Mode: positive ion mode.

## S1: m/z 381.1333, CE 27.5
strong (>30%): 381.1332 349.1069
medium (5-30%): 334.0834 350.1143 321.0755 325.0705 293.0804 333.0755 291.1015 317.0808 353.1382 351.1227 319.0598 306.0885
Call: Composition C22H21O6+; not identified further. (p = 1.00).
Fragment ions: 291.1015 = C19H15O3+ loss of C3H6O3; 293.0804 = C18H13O4+ loss of C4H8O2; 306.0885 = C19H14O4+•; 317.0808 = C20H13O4+ loss of C2H8O2; 319.0598 = C19H11O5+ loss of C3H10O; 321.0755 = C19H13O5+ loss of C3H8O; 325.0705 = C18H13O6+ loss of C4H8; 333.0755 = C20H13O5+ loss of C2H8O; 334.0834 = C20H14O5+•; 349.1069 = C21H17O5+ loss of CH4O; 351.1227 = C21H19O5+ loss of CH2O; 353.1382 = C21H21O5+ loss of CO; 381.1332 = precursor

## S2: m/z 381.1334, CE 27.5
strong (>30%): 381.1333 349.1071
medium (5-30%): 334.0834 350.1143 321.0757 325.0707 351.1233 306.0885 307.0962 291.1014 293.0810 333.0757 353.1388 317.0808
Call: Composition C22H21O6+; not identified further. (p = 1.00).
Fragment ions: 291.1014 = C19H15O3+ loss of C3H6O3; 293.0810 = C18H13O4+ loss of C4H8O2; 306.0885 = C19H14O4+•; 307.0962 = C19H15O4+ loss of C3H6O2; 317.0808 = C20H13O4+ loss of C2H8O2; 321.0757 = C19H13O5+ loss of C3H8O; 325.0707 = C18H13O6+ loss of C4H8; 333.0757 = C20H13O5+ loss of C2H8O; 334.0834 = C20H14O5+•; 349.1071 = C21H17O5+ loss of CH4O; 351.1233 = C21H19O5+ loss of CH2O; 353.1388 = C21H21O5+ loss of CO; 381.1333 = precursor

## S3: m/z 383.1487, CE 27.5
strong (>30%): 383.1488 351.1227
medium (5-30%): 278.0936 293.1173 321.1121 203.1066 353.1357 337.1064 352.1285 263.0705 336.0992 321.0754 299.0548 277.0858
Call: Composition C22H23O6+; not identified further. (p = 1.00).
Fragment ions: 203.1066 = C13H15O2+; 263.0705 = C17H11O3+; 277.0858 = C18H13O3+; 278.0936 = C18H14O3+•; 293.1173 = C19H17O3+ loss of C3H6O3; 299.0548 = C16H11O6+ loss of C6H12; 321.0754 = C19H13O5+ loss of C3H10O; 321.1121 = C20H17O4+ loss of C2H6O2; 336.0992 = C20H16O5+•; 351.1227 = C21H19O5+ loss of CH4O; 383.1488 = precursor

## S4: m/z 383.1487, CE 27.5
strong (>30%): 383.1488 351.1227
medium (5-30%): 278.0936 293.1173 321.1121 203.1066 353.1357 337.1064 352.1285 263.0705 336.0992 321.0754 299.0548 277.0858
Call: Composition C22H23O6+; not identified further. (p = 1.00).
Fragment ions: 203.1066 = C13H15O2+; 263.0705 = C17H11O3+; 277.0858 = C18H13O3+; 278.0936 = C18H14O3+•; 293.1173 = C19H17O3+ loss of C3H6O3; 299.0548 = C16H11O6+ loss of C6H12; 321.0754 = C19H13O5+ loss of C3H10O; 321.1121 = C20H17O4+ loss of C2H6O2; 336.0992 = C20H16O5+•; 351.1227 = C21H19O5+ loss of CH4O; 383.1488 = precursor

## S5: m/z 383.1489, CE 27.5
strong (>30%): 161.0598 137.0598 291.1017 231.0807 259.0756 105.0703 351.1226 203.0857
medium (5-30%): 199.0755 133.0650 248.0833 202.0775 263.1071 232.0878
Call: Composition C22H23O6+; not identified further. (p = 1.00).
Fragment ions: 105.0703 = C8H9+; 133.0650 = C9H9O+; 137.0598 = C8H9O2+; 161.0598 = C10H9O2+; 199.0755 = C13H11O2+; 202.0775 = C16H10+•; 203.0857 = C16H11+; 231.0807 = C17H11O+; 232.0878 = C17H12O+•; 248.0833 = C17H12O2+•; 263.1071 = C18H15O2+; 291.1017 = C19H15O3+ loss of C3H8O3; 351.1226 = C21H19O5+ loss of CH4O

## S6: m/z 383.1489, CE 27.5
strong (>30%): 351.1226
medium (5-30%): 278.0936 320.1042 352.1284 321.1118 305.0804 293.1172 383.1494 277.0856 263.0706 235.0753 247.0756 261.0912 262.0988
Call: Composition C22H23O6+; not identified further. (p = 0.90).
Fragment ions: 235.0753 = C16H11O2+; 247.0756 = C17H11O2+; 261.0912 = C18H13O2+; 263.0706 = C17H11O3+; 277.0856 = C18H13O3+; 278.0936 = C18H14O3+•; 293.1172 = C19H17O3+ loss of C3H6O3; 305.0804 = C19H13O4+ loss of C3H10O2; 320.1042 = C20H16O4+•; 321.1118 = C20H17O4+ loss of C2H6O2; 351.1226 = C21H19O5+ loss of CH4O; 383.1494 = precursor

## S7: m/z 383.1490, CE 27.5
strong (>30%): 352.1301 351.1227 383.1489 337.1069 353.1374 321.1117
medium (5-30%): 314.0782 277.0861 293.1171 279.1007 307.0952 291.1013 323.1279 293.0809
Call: Composition C22H23O6+; not identified further. (p = 1.00).
Fragment ions: 277.0861 = C18H13O3+; 291.1013 = C19H15O3+ loss of C3H8O3; 293.0809 = C18H13O4+ loss of C4H10O2; 293.1171 = C19H17O3+ loss of C3H6O3; 314.0782 = C17H14O6+•; 321.1117 = C20H17O4+ loss of C2H6O2; 323.1279 = C20H19O4+ loss of C2H4O2; 337.1069 = C20H17O5+ loss of C2H6O; 351.1227 = C21H19O5+ loss of CH4O; 352.1301 = C21H20O5+•; 383.1489 = precursor

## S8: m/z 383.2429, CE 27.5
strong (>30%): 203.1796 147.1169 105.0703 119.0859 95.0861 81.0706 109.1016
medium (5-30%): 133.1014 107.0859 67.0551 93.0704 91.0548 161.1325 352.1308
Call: Composition C21H35O6+; not identified further. Likely class: Prenol lipids. (p = 1.00).
Fragment ions: 67.0551 = C5H7+; 81.0706 = C6H9+; 91.0548 = C7H7+; 93.0704 = C7H9+; 95.0861 = C7H11+; 105.0703 = C8H9+; 107.0859 = C8H11+; 109.1016 = C8H13+; 119.0859 = C9H11+; 133.1014 = C10H13+; 147.1169 = C11H15+; 161.1325 = C12H17+; 203.1796 = C15H23+

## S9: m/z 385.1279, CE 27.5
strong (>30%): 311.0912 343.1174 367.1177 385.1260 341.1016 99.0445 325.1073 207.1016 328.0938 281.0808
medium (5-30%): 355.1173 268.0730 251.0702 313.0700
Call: Not annotated.

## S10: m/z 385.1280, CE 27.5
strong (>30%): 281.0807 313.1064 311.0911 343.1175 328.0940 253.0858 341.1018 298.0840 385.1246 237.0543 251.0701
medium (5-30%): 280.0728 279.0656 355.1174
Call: Composition C21H21O7+; not identified further. (p = 1.00).
Fragment ions: 237.0543 = C15H9O3+; 251.0701 = C16H11O3+; 253.0858 = C16H13O3+; 279.0656 = C17H11O4+; 280.0728 = C17H12O4+•; 281.0807 = C17H13O4+; 298.0840 = C17H14O5+•; 311.0911 = C18H15O5+ loss of C3H6O2; 328.0940 = C18H16O6+•; 341.1018 = C19H17O6+ loss of C2H4O; 343.1175 = C19H19O6+ loss of C2H2O; 355.1174 = C20H19O6+ loss of CH2O; 385.1246 = precursor

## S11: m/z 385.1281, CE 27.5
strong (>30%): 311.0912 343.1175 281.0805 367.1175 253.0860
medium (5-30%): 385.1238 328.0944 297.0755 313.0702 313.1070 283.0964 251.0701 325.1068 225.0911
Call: Composition C21H21O7+; not identified further. (p = 1.00).
Fragment ions: 225.0911 = C15H13O2+; 251.0701 = C16H11O3+; 253.0860 = C16H13O3+; 281.0805 = C17H13O4+; 283.0964 = C17H15O4+; 297.0755 = C17H13O5+ loss of C4H8O2; 311.0912 = C18H15O5+ loss of C3H6O2; 313.1070 = C18H17O5+ loss of C3H4O2; 325.1068 = C19H17O5+ loss of C2H4O2; 328.0944 = C18H16O6+•; 343.1175 = C19H19O6+ loss of C2H2O; 367.1175 = C21H19O6+ loss of H2O

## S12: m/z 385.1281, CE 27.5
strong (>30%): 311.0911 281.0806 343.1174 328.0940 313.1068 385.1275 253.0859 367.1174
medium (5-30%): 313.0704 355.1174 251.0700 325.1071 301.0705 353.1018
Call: Composition C21H21O7+; not identified further. (p = 1.00).
Fragment ions: 251.0700 = C16H11O3+; 253.0859 = C16H13O3+; 281.0806 = C17H13O4+; 301.0705 = C16H13O6+ loss of C5H8O; 311.0911 = C18H15O5+ loss of C3H6O2; 313.0704 = C17H13O6+ loss of C4H8O; 313.1068 = C18H17O5+ loss of C3H4O2; 325.1071 = C19H17O5+ loss of C2H4O2; 328.0940 = C18H16O6+•; 343.1174 = C19H19O6+ loss of C2H2O; 353.1018 = C20H17O6+ loss of CH4O; 355.1174 = C20H19O6+ loss of CH2O; 367.1174 = C21H19O6+ loss of H2O; 385.1275 = precursor

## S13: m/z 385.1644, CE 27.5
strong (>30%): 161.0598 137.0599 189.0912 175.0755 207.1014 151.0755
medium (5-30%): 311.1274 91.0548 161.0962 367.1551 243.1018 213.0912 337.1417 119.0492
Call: Composition C22H25O6+; not identified further. (p = 0.99).
Fragment ions: 91.0548 = C7H7+; 119.0492 = C8H7O+; 137.0599 = C8H9O2+; 151.0755 = C9H11O2+; 161.0598 = C10H9O2+; 161.0962 = C11H13O+; 175.0755 = C11H11O2+; 189.0912 = C12H13O2+; 207.1014 = C12H15O3+; 213.0912 = C14H13O2+; 243.1018 = C15H15O3+; 311.1274 = C19H19O4+ loss of C3H6O2; 367.1551 = C22H23O5+ loss of H2O

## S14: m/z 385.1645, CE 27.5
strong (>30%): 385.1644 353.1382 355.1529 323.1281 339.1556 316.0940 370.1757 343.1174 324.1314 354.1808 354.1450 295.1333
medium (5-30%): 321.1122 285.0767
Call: Composition C22H25O6+; not identified further. Likely class: Tannins. (p = 1.00).
Fragment ions: 285.0767 = C16H13O5+; 295.1333 = C19H19O3+ loss of C3H6O3; 316.0940 = C17H16O6+•; 321.1122 = C20H17O4+ loss of C2H8O2; 323.1281 = C20H19O4+ loss of C2H6O2; 343.1174 = C19H19O6+ loss of C3H6; 353.1382 = C21H21O5+ loss of CH4O; 385.1644 = precursor

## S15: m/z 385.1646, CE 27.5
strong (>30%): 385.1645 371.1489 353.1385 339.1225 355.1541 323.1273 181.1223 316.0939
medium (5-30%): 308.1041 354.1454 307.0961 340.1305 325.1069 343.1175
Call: Composition C22H25O6+; not identified further. Likely class: Tannins. (p = 0.99).
Fragment ions: 181.1223 = C11H17O2+; 307.0961 = C19H15O4+ loss of C3H10O2; 308.1041 = C19H16O4+•; 316.0939 = C17H16O6+•; 323.1273 = C20H19O4+ loss of C2H6O2; 325.1069 = C19H17O5+ loss of C3H8O; 339.1225 = C20H19O5+ loss of C2H6O; 340.1305 = C20H20O5+•; 343.1175 = C19H19O6+ loss of C3H6; 353.1385 = C21H21O5+ loss of CH4O; 355.1541 = C21H23O5+ loss of CH2O; 371.1489 = C21H23O6+ loss of CH2; 385.1645 = precursor

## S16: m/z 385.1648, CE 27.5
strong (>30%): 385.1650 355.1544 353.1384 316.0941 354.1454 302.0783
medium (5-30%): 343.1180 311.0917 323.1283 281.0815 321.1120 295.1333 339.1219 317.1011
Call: Composition C22H25O6+; not identified further. Likely class: Tannins. (p = 1.00).
Fragment ions: 281.0815 = C17H13O4+; 295.1333 = C19H19O3+ loss of C3H6O3; 302.0783 = C16H14O6+•; 311.0917 = C18H15O5+ loss of C4H10O; 316.0941 = C17H16O6+•; 321.1120 = C20H17O4+ loss of C2H8O2; 323.1283 = C20H19O4+ loss of C2H6O2; 343.1180 = C19H19O6+ loss of C3H6; 353.1384 = C21H21O5+ loss of CH4O; 355.1544 = C21H23O5+ loss of CH2O; 385.1650 = precursor

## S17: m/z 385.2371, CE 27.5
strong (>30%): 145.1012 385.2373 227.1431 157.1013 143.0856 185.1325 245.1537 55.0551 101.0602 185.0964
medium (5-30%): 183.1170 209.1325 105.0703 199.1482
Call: Composition C24H33O4+; not identified further. (p = 1.00).
Fragment ions: 55.0551 = C4H7+; 101.0602 = C5H9O2+; 105.0703 = C8H9+; 143.0856 = C11H11+; 145.1012 = C11H13+; 157.1013 = C12H13+; 183.1170 = C14H15+; 185.0964 = C13H13O+; 185.1325 = C14H17+; 199.1482 = C15H19+; 209.1325 = C16H17+; 227.1431 = C16H19O+; 245.1537 = C16H21O2+; 385.2373 = precursor

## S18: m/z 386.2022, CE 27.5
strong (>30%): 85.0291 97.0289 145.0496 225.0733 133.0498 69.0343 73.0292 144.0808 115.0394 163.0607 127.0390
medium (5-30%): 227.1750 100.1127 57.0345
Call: Composition C15H32NO10+; not identified further. (p = 1.00).
Fragment ions: 57.0345 = C3H5O+; 69.0343 = C4H5O+; 73.0292 = C3H5O2+; 85.0291 = C4H5O2+; 97.0289 = C5H5O2+; 115.0394 = C5H7O3+; 127.0390 = C6H7O3+; 133.0498 = C5H9O4+; 145.0496 = C6H9O4+; 163.0607 = C6H11O5+

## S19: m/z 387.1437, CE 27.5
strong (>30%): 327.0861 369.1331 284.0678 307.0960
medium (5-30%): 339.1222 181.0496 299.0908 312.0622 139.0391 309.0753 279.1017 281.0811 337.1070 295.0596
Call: C21H23O7+; most likely C21H22O7 as [M+H]+. No structure assigned. (p = 0.92).
Fragment ions: 139.0391 = C7H7O3+; 181.0496 = C9H9O4+; 279.1017 = C18H15O3+; 281.0811 = C17H13O4+; 284.0678 = C16H12O5+•; 327.0861 = C18H15O6+ loss of C3H8O; 337.1070 = C20H17O5+ loss of CH6O2; 339.1222 = C20H19O5+ loss of CH4O2; 369.1331 = C21H21O6+ loss of H2O

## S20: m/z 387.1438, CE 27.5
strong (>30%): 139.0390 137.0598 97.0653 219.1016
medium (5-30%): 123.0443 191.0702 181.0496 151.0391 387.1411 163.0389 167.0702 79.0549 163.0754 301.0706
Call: C21H23O7+; most likely C21H22O7 as [M+H]+. No structure assigned. (p = 0.82).
Fragment ions: 79.0549 = C6H7+; 97.0653 = C6H9O+; 123.0443 = C7H7O2+; 137.0598 = C8H9O2+; 139.0390 = C7H7O3+; 151.0391 = C8H7O3+; 163.0389 = C9H7O3+; 163.0754 = C10H11O2+; 167.0702 = C9H11O3+; 181.0496 = C9H9O4+; 191.0702 = C11H11O3+; 219.1016 = C13H15O3+; 301.0706 = C16H13O6+ loss of C5H10O; 387.1411 = precursor

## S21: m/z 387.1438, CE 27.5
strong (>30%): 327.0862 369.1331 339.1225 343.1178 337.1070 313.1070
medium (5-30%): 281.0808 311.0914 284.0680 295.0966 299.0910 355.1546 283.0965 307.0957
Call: Composition C21H23O7+; not identified further. (p = 0.99).
Fragment ions: 281.0808 = C17H13O4+; 283.0965 = C17H15O4+; 284.0680 = C16H12O5+•; 295.0966 = C18H15O4+ loss of C3H8O3; 299.0910 = C17H15O5+ loss of C4H8O2; 311.0914 = C18H15O5+ loss of C3H8O2; 313.1070 = C18H17O5+ loss of C3H6O2; 327.0862 = C18H15O6+ loss of C3H8O; 337.1070 = C20H17O5+ loss of CH6O2; 339.1225 = C20H19O5+ loss of CH4O2; 343.1178 = C19H19O6+ loss of C2H4O; 369.1331 = C21H21O6+ loss of H2O

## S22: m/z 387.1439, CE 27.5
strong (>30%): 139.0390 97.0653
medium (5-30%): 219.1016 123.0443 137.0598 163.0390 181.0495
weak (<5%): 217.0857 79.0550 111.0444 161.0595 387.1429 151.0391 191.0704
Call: C21H23O7+; most likely C21H22O7 as [M+H]+. No structure assigned. (p = 0.85).
Fragment ions: 79.0550 = C6H7+; 97.0653 = C6H9O+; 111.0444 = C6H7O2+; 123.0443 = C7H7O2+; 137.0598 = C8H9O2+; 139.0390 = C7H7O3+; 151.0391 = C8H7O3+; 161.0595 = C10H9O2+; 163.0390 = C9H7O3+; 181.0495 = C9H9O4+; 191.0704 = C11H11O3+; 217.0857 = C13H13O3+; 219.1016 = C13H15O3+; 387.1429 = precursor

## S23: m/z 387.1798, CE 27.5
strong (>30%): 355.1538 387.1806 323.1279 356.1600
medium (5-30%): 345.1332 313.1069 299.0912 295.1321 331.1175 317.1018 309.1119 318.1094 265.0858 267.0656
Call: Composition C22H27O6+; not identified further. Likely class: Tannins. (p = 1.00).
Fragment ions: 299.0912 = C17H15O5+ loss of C5H12O; 309.1119 = C19H17O4+ loss of C3H10O2; 313.1069 = C18H17O5+ loss of C4H10O; 317.1018 = C17H17O6+ loss of C5H10; 318.1094 = C17H18O6+•; 323.1279 = C20H19O4+ loss of C2H8O2; 331.1175 = C18H19O6+ loss of C4H8; 345.1332 = C19H21O6+ loss of C3H6; 355.1538 = C21H23O5+ loss of CH4O; 387.1806 = precursor

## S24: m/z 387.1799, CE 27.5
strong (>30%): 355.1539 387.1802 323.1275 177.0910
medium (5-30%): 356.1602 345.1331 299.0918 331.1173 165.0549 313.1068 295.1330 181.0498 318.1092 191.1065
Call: Composition C22H27O6+; not identified further. Likely class: Tannins. (p = 1.00).
Fragment ions: 165.0549 = C9H9O3+; 177.0910 = C11H13O2+; 181.0498 = C9H9O4+; 191.1065 = C12H15O2+; 295.1330 = C19H19O3+ loss of C3H8O3; 299.0918 = C17H15O5+ loss of C5H12O; 313.1068 = C18H17O5+ loss of C4H10O; 323.1275 = C20H19O4+ loss of C2H8O2; 331.1173 = C18H19O6+ loss of C4H8; 345.1331 = C19H21O6+ loss of C3H6; 355.1539 = C21H23O5+ loss of CH4O; 387.1802 = precursor

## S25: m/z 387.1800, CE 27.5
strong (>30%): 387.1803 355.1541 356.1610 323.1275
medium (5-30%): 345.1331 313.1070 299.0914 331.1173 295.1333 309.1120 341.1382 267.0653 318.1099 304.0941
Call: Composition C22H27O6+; not identified further. Likely class: Tannins. (p = 1.00).
Fragment ions: 295.1333 = C19H19O3+ loss of C3H8O3; 299.0914 = C17H15O5+ loss of C5H12O; 304.0941 = C16H16O6+•; 309.1120 = C19H17O4+ loss of C3H10O2; 313.1070 = C18H17O5+ loss of C4H10O; 318.1099 = C17H18O6+•; 323.1275 = C20H19O4+ loss of C2H8O2; 331.1173 = C18H19O6+ loss of C4H8; 341.1382 = C20H21O5+ loss of C2H6O; 345.1331 = C19H21O6+ loss of C3H6; 355.1541 = C21H23O5+ loss of CH4O; 387.1803 = precursor

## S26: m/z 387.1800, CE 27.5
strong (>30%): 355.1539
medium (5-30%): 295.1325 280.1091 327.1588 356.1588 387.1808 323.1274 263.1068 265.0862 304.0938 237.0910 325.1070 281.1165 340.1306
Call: Composition C22H27O6+; not identified further. Likely class: Tannins. (p = 1.00).
Fragment ions: 237.0910 = C16H13O2+; 280.1091 = C18H16O3+•; 295.1325 = C19H19O3+ loss of C3H8O3; 323.1274 = C20H19O4+ loss of C2H8O2; 325.1070 = C19H17O5+ loss of C3H10O; 327.1588 = C20H23O4+ loss of C2H4O2; 355.1539 = C21H23O5+ loss of CH4O; 387.1808 = precursor

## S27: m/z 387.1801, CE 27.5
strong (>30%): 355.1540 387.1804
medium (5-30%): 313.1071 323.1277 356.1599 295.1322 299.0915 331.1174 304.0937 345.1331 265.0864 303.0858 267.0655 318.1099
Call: Composition C22H27O6+; not identified further. Likely class: Tannins. (p = 1.00).
Fragment ions: 299.0915 = C17H15O5+ loss of C5H12O; 313.1071 = C18H17O5+ loss of C4H10O; 318.1099 = C17H18O6+•; 323.1277 = C20H19O4+ loss of C2H8O2; 331.1174 = C18H19O6+ loss of C4H8; 345.1331 = C19H21O6+ loss of C3H6; 355.1540 = C21H23O5+ loss of CH4O; 387.1804 = precursor

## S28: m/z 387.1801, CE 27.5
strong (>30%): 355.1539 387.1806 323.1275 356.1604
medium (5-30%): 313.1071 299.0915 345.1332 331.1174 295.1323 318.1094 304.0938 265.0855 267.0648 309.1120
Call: Composition C22H27O6+; not identified further. Likely class: Tannins. (p = 1.00).
Fragment ions: 299.0915 = C17H15O5+ loss of C5H12O; 304.0938 = C16H16O6+•; 309.1120 = C19H17O4+ loss of C3H10O2; 313.1071 = C18H17O5+ loss of C4H10O; 318.1094 = C17H18O6+•; 323.1275 = C20H19O4+ loss of C2H8O2; 331.1174 = C18H19O6+ loss of C4H8; 345.1332 = C19H21O6+ loss of C3H6; 355.1539 = C21H23O5+ loss of CH4O; 387.1806 = precursor

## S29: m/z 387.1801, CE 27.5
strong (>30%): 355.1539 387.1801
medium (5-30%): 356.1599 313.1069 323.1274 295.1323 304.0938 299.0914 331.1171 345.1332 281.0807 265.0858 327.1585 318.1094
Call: Composition C22H27O6+; not identified further. Likely class: Tannins. (p = 1.00).
Fragment ions: 299.0914 = C17H15O5+ loss of C5H12O; 304.0938 = C16H16O6+•; 313.1069 = C18H17O5+ loss of C4H10O; 318.1094 = C17H18O6+•; 323.1274 = C20H19O4+ loss of C2H8O2; 345.1332 = C19H21O6+ loss of C3H6; 355.1539 = C21H23O5+ loss of CH4O; 387.1801 = precursor

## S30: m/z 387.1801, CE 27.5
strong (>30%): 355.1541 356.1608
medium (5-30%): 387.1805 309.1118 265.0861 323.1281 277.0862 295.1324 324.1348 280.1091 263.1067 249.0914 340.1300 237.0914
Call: Composition C22H27O6+; not identified further. Likely class: Tannins. (p = 1.00).
Fragment ions: 237.0914 = C16H13O2+; 295.1324 = C19H19O3+ loss of C3H8O3; 309.1118 = C19H17O4+ loss of C3H10O2; 323.1281 = C20H19O4+ loss of C2H8O2; 355.1541 = C21H23O5+ loss of CH4O; 387.1805 = precursor

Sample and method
Source given for the study: Schisandra chinensis
MS platform: Q Exactive
Study: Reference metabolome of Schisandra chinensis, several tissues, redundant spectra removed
